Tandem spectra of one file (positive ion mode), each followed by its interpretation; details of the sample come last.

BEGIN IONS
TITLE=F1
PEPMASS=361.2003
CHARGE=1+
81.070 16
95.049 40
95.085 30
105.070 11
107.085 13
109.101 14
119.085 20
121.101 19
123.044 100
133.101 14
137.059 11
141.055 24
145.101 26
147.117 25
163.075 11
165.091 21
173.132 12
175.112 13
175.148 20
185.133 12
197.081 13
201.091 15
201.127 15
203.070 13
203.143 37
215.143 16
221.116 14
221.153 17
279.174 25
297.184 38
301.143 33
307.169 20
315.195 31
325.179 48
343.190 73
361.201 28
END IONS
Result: Ion formula C21H29O5+; adduct and structure open. Class: Prenol lipids. (p = 1.00). Retention time: 4.7 min.
Fragment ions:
- 81.070 = C6H9+
- 95.049 = C6H7O+
- 95.085 = C7H11+
- 105.070 = C8H9+
- 107.085 = C8H11+
- 109.101 = C8H13+
- 119.085 = C9H11+
- 121.101 = C9H13+
- 123.044 = C7H7O2+
- 133.101 = C10H13+
- 137.059 = C8H9O2+
- 141.055 = C7H9O3+
- 145.101 = C11H13+
- 147.117 = C11H15+
- 163.075 = C10H11O2+ (loss of C11H18O3)
- 165.091 = C10H13O2+ (loss of C11H16O3)
- 173.132 = C13H17+ (loss of C8H12O5)
- 175.112 = C12H15O+ (loss of C9H14O4)
- 175.148 = C13H19+ (loss of C8H10O5)
- 185.133 = C14H17+ (loss of C7H12O5)
- 197.081 = C10H13O4+ (loss of C11H16O)
- 201.091 = C13H13O2+ (loss of C8H16O3)
- 201.127 = C14H17O+ (loss of C7H12O4)
- 203.070 = C12H11O3+ (loss of C9H18O2)
- 203.143 = C14H19O+ (loss of C7H10O4)
- 215.143 = C15H19O+ (loss of C6H10O4)
- 221.116 = C13H17O3+ (loss of C8H12O2)
- 221.153 = C14H21O2+ (loss of C7H8O3)
- 279.174 = C20H23O+ (loss of CH6O4)
- 297.184 = C20H25O2+ (loss of CH2O2 + H2O)
- 301.143 = C18H21O4+ (loss of C3H8O)
- 307.169 = C21H23O2+ (loss of 3 H2O)
- 315.195 = C20H27O3+ (loss of CH2O2)
- 325.179 = C21H25O3+ (loss of 2 H2O)
- 343.190 = C21H27O4+ (loss of H2O)
- 361.201 = C21H29O5+ (precursor)

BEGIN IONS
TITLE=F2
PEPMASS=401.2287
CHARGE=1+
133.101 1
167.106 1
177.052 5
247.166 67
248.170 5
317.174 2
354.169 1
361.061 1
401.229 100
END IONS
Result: Likely formula C22H34O5 ([M+Na]+, ion C22H34NaO5+). Class: Prenol lipids. (p = 1.00). Retention time: 4.8 min.
Fragment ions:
- 177.052 = C8H10NaO3+
- 247.166 = C14H24NaO2+ (loss of C8H10O3)
- 401.229 = C22H34NaO5+ (precursor)
Structure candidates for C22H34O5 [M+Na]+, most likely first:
- Tricycloalternarene 7b, COC1CCC2=C(CC3C(C(C)CCC(O)C(C)(C)O)=CCC3(C)O2)C1=O, p=0.09
- Tricycloalternarene 7a, COC1CCC(=O)C2=C1OC1(C)CC=C(C(C)CCC(O)C(C)(C)O)C1C2, p=0.07
- not listed, p=0.84

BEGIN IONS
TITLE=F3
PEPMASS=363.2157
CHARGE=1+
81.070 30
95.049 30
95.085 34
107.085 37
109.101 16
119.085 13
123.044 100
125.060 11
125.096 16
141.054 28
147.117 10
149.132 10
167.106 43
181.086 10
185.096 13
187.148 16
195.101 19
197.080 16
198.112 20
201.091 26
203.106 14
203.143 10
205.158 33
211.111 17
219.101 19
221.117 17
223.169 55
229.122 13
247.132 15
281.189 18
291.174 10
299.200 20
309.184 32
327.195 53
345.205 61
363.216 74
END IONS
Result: Ion formula C21H31O5+; adduct and structure open. Class: Prenol lipids. (p = 1.00). Retention time: 4.7 min.
Fragment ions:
- 81.070 = C6H9+
- 95.049 = C6H7O+
- 95.085 = C7H11+
- 107.085 = C8H11+
- 109.101 = C8H13+
- 119.085 = C9H11+
- 123.044 = C7H7O2+
- 125.060 = C7H9O2+
- 125.096 = C8H13O+
- 141.054 = C7H9O3+
- 147.117 = C11H15+
- 149.132 = C11H17+
- 167.106 = C10H15O2+ (loss of C11H16O3)
- 181.086 = C10H13O3+ (loss of C11H18O2)
- 185.096 = C13H13O+ (loss of C8H18O4)
- 187.148 = C14H19+ (loss of C7H12O5)
- 195.101 = C11H15O3+ (loss of C10H16O2)
- 197.080 = C10H13O4+ (loss of C11H18O)
- 201.091 = C13H13O2+ (loss of C8H18O3)
- 203.106 = C13H15O2+ (loss of C8H16O3)
- 203.143 = C14H19O+ (loss of C7H12O4)
- 205.158 = C14H21O+ (loss of C7H10O4)
- 219.101 = C13H15O3+ (loss of C8H16O2)
- 221.117 = C13H17O3+ (loss of C8H14O2)
- 223.169 = C14H23O2+ (loss of C7H8O3)
- 229.122 = C15H17O2+ (loss of C6H14O3)
- 247.132 = C15H19O3+ (loss of C6H12O2)
- 281.189 = C20H25O+ (loss of CH6O4)
- 291.174 = C21H23O+ (loss of H8O4)
- 299.200 = C20H27O2+ (loss of CH2O2 + H2O)
- 309.184 = C21H25O2+ (loss of 3 H2O)
- 327.195 = C21H27O3+ (loss of 2 H2O)
- 345.205 = C21H29O4+ (loss of H2O)
- 363.216 = C21H31O5+ (precursor)

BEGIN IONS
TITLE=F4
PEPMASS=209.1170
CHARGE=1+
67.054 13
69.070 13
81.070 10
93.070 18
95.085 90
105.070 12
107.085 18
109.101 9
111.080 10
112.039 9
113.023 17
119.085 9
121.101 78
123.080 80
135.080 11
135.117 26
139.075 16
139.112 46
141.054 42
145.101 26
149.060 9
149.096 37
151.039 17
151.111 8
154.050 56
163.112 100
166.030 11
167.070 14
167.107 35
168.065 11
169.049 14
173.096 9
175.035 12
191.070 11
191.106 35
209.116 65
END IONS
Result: Ion formula C12H17O3+; adduct and structure open. (p = 1.00). Retention time: 4.7 min.
Fragment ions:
- 67.054 = C5H7+ (loss of C7H10O3)
- 69.070 = C5H9+ (loss of C7H8O3)
- 81.070 = C6H9+ (loss of C6H8O3)
- 93.070 = C7H9+ (loss of C5H8O3)
- 95.085 = C7H11+ (loss of C5H6O3)
- 105.070 = C8H9+ (loss of C4H8O3)
- 107.085 = C8H11+ (loss of C4H6O3)
- 109.101 = C8H13+ (loss of C4H4O3)
- 111.080 = C7H11O+ (loss of C5H6O2)
- 113.023 = C5H5O3+ (loss of C7H12)
- 119.085 = C9H11+ (loss of C3H6O3)
- 121.101 = C9H13+ (loss of C3H4O3)
- 123.080 = C8H11O+ (loss of C4H6O2)
- 135.080 = C9H11O+ (loss of C3H6O2)
- 135.117 = C10H15+ (loss of C2H2O3)
- 139.075 = C8H11O2+ (loss of C4H6O)
- 139.112 = C9H15O+ (loss of C3H2O2)
- 141.054 = C7H9O3+ (loss of C5H8)
- 145.101 = C11H13+ (loss of CH2O2 + H2O)
- 149.060 = C9H9O2+ (loss of C3H8O)
- 149.096 = C10H13O+ (loss of C2H4O2)
- 151.039 = C8H7O3+ (loss of C4H10)
- 151.111 = C10H15O+ (loss of C2H2O2)
- 163.112 = C11H15O+ (loss of CH2O2)
- 167.070 = C9H11O3+ (loss of C3H6)
- 167.107 = C10H15O2+ (loss of C2H2O)
- 173.096 = C12H13O+ (loss of 2 H2O)
- 191.106 = C12H15O2+ (loss of H2O)
- 209.116 = C12H17O3+ (precursor)

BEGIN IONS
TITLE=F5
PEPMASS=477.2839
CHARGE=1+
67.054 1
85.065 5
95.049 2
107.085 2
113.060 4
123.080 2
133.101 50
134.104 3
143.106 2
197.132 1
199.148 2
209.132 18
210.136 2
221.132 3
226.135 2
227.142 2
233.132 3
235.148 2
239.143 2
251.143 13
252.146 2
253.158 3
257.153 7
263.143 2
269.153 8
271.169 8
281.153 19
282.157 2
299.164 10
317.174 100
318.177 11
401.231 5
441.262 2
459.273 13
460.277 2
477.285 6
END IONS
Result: Likely formula C27H40O7 ([M+H]+, ion C27H41O7+). (p = 0.92). Retention time: 4.8 min.
Fragment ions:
- 85.065 = C5H9O+
- 113.060 = C6H9O2+
- 133.101 = C10H13+
- 209.132 = C16H17+
- 251.143 = C18H19O+
- 257.153 = C17H21O2+
- 269.153 = C18H21O2+
- 271.169 = C18H23O2+
- 299.164 = C19H23O3+ (loss of C8H18O4)
- 317.174 = C19H25O4+ (loss of C8H16O3)
- 401.231 = C24H33O5+ (loss of C3H8O2)
- 459.273 = C27H39O6+ (loss of H2O)
- 477.285 = C27H41O7+ (precursor)

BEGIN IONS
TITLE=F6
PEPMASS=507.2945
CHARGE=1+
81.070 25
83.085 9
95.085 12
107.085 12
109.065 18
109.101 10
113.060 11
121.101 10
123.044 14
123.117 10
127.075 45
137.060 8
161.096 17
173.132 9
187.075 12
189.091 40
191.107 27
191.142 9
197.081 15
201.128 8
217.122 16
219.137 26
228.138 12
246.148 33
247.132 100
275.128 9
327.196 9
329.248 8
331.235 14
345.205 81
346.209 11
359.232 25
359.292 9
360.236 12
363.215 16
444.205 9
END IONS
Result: Ion formula C28H43O8+; adduct and structure open. (p = 0.94). Retention time: 4.7 min.
Fragment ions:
- 81.070 = C6H9+
- 83.085 = C6H11+
- 95.085 = C7H11+
- 107.085 = C8H11+
- 109.065 = C7H9O+
- 109.101 = C8H13+
- 113.060 = C6H9O2+
- 121.101 = C9H13+
- 123.044 = C7H7O2+
- 123.117 = C9H15+
- 127.075 = C7H11O2+
- 137.060 = C8H9O2+
- 161.096 = C11H13O+
- 173.132 = C13H17+
- 187.075 = C12H11O2+
- 189.091 = C12H13O2+
- 191.107 = C12H15O2+
- 191.142 = C13H19O+
- 197.081 = C10H13O4+
- 201.128 = C14H17O+
- 217.122 = C14H17O2+
- 219.137 = C14H19O2+
- 247.132 = C15H19O3+
- 275.128 = C16H19O4+
- 327.196 = C21H27O3+ (loss of C7H16O5)
- 329.248 = C22H33O2+ (loss of C6H10O6)
- 345.205 = C21H29O4+ (loss of C7H14O4)
- 363.215 = C21H31O5+ (loss of C7H12O3)

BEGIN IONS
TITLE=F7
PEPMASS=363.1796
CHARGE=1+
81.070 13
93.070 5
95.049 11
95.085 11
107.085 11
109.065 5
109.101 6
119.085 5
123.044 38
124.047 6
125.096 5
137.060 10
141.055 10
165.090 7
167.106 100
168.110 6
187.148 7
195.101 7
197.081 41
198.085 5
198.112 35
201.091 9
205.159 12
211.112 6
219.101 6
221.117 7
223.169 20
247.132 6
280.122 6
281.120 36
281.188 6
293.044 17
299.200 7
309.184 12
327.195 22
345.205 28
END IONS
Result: Ion formula C20H27O6+; adduct and structure open. (p = 0.95). Retention time: 4.8 min.
Fragment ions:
- 81.070 = C6H9+
- 93.070 = C7H9+
- 95.049 = C6H7O+
- 95.085 = C7H11+
- 107.085 = C8H11+
- 109.065 = C7H9O+
- 109.101 = C8H13+
- 119.085 = C9H11+
- 123.044 = C7H7O2+
- 125.096 = C8H13O+
- 137.060 = C8H9O2+
- 141.055 = C7H9O3+
- 165.090 = C10H13O2+ (loss of C10H14O4)
- 167.106 = C10H15O2+ (loss of C10H12O4)
- 187.148 = C14H19+ (loss of C6H8O6)
- 195.101 = C11H15O3+ (loss of C9H12O3)
- 197.081 = C10H13O4+ (loss of C10H14O2)
- 201.091 = C13H13O2+ (loss of C7H14O4)
- 205.159 = C14H21O+ (loss of C6H6O5)
- 211.112 = C15H15O+ (loss of C5H12O5)
- 219.101 = C13H15O3+ (loss of C7H12O3)
- 221.117 = C13H17O3+ (loss of C7H10O3)
- 223.169 = C14H23O2+ (loss of C6H4O4)
- 247.132 = C15H19O3+ (loss of C5H8O3)

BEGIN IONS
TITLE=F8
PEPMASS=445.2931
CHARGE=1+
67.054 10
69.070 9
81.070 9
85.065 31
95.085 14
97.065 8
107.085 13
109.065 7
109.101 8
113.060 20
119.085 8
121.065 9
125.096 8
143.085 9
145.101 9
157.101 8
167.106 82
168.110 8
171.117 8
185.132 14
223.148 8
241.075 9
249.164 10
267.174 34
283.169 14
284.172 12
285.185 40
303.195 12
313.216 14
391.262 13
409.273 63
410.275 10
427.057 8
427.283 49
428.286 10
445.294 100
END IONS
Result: Ion formula C27H41O5+; adduct and structure open. (p = 0.98). Retention time: 4.8 min.
Fragment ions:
- 67.054 = C5H7+
- 69.070 = C5H9+
- 81.070 = C6H9+
- 85.065 = C5H9O+
- 95.085 = C7H11+
- 97.065 = C6H9O+
- 107.085 = C8H11+
- 109.065 = C7H9O+
- 109.101 = C8H13+
- 113.060 = C6H9O2+
- 119.085 = C9H11+
- 121.065 = C8H9O+
- 125.096 = C8H13O+
- 143.085 = C11H11+
- 145.101 = C11H13+
- 157.101 = C12H13+
- 167.106 = C10H15O2+
- 171.117 = C13H15+
- 185.132 = C14H17+
- 223.148 = C17H19+
- 267.174 = C19H23O+ (loss of C8H18O4)
- 283.169 = C19H23O2+ (loss of C8H18O3)
- 285.185 = C19H25O2+ (loss of C8H16O3)
- 303.195 = C19H27O3+ (loss of C8H14O2)
- 313.216 = C21H29O2+ (loss of C6H12O3)
- 391.262 = C27H35O2+ (loss of 3 H2O)
- 409.273 = C27H37O3+ (loss of 2 H2O)
- 427.283 = C27H39O4+ (loss of H2O)
- 445.294 = C27H41O5+ (precursor)

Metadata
Sample origin: Alternaria
Acquired on: Q Exactive
Study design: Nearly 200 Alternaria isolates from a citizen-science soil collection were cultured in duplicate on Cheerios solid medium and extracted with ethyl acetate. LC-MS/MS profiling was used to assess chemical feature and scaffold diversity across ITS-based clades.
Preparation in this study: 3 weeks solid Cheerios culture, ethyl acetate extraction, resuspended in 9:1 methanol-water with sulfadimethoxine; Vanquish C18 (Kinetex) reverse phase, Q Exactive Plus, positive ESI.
Extract: ethyl acetate
Time: 3 weeks
Material: fungal culture extract
Method: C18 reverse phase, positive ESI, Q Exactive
Project: Chemical and Genetic Fungal Diversity
Keywords: LCMS, ALTERNARIA
